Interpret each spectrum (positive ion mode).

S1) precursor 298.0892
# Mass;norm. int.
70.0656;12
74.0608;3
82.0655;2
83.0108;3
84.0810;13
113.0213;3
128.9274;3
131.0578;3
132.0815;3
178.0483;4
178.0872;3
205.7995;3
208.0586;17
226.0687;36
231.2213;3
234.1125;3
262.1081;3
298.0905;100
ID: Ion C11H17NNaO7+, likely [M+Na]+ of C11H17NO7; structure open. Estimated probability 0.91. tR 29 s.
Possible structures for C11H17NO7 [M+Na]+ (probability): CC(O)=NC1C2OCC(O2)C(O)C1OC(C)C(=O)O 48%; CC(=O)NC1C2COC(O2)C(O)C1OC(C)C(=O)O 5%; not listed 47%
Peak assignments: 298.0905 = C11H17NNaO7+ (precursor); 226.0687 = C8H13NNaO5+; 208.0586 = C8H11NNaO4+; 178.0872 = C10H12NO2+; 178.0483 = C7H9NNaO3+; 132.0815 = C9H10N+; 113.0213 = C3H6NaO3+; 84.0810 = C5H10N+; 83.0108 = C2H4NaO2+; 82.0655 = C5H8N+; 74.0608 = C3H8NO+; 70.0656 = C4H8N+

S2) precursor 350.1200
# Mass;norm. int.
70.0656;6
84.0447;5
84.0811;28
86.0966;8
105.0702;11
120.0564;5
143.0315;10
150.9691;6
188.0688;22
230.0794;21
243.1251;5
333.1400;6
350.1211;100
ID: Ion C15H21NNaO7+, likely [M+Na]+ of C15H21NO7; structure open. Estimated probability 0.96. tR 30 s.
Peak assignments: 350.1211 = C15H21NNaO7+ (precursor); 230.0794 = C11H13NNaO3+; 188.0688 = C9H11NNaO2+; 143.0315 = C4H8NaO4+; 120.0564 = C8H8O+•; 105.0702 = C8H9+; 86.0966 = C5H12N+; 84.0811 = C5H10N+; 84.0447 = C4H6NO+; 70.0656 = C4H8N+

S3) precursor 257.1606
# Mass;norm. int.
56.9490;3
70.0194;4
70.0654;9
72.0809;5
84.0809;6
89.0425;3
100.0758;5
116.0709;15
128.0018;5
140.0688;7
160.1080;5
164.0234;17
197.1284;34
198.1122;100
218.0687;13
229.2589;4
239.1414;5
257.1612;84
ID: Ion C11H21N4O3+, likely [M+H]+ of C11H20N4O3; structure open. Likely class: Carboxylic acids and derivatives. Estimated probability 0.94. tR 33 s.
Possible structures for C11H20N4O3 [M+H]+ (probability): N=C(N)NCCCCC(=O)N1CCCC1C(=O)O (in silico) 20%; not listed 80%
Peak assignments: 257.1612 = C11H21N4O3+ (precursor); 198.1122 = C10H16NO3+; 197.1284 = C10H17N2O2+; 160.1080 = C6H14N3O2+; 116.0709 = C5H10NO2+; 100.0758 = C5H10NO+; 84.0809 = C5H10N+; 72.0809 = C4H10N+; 70.0654 = C4H8N+

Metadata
Sample origin: Rattus norvegicus
Acquired on: Q Exactive
Study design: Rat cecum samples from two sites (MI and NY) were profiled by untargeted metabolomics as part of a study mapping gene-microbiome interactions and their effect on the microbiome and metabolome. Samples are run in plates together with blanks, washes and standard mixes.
This injection: material: cecum; extract: 50% MeOH; method: C18 reverse phase, positive mode, Q Exactive; setting: site MI
Project: CMI - SEED - Cecum Metabolomics
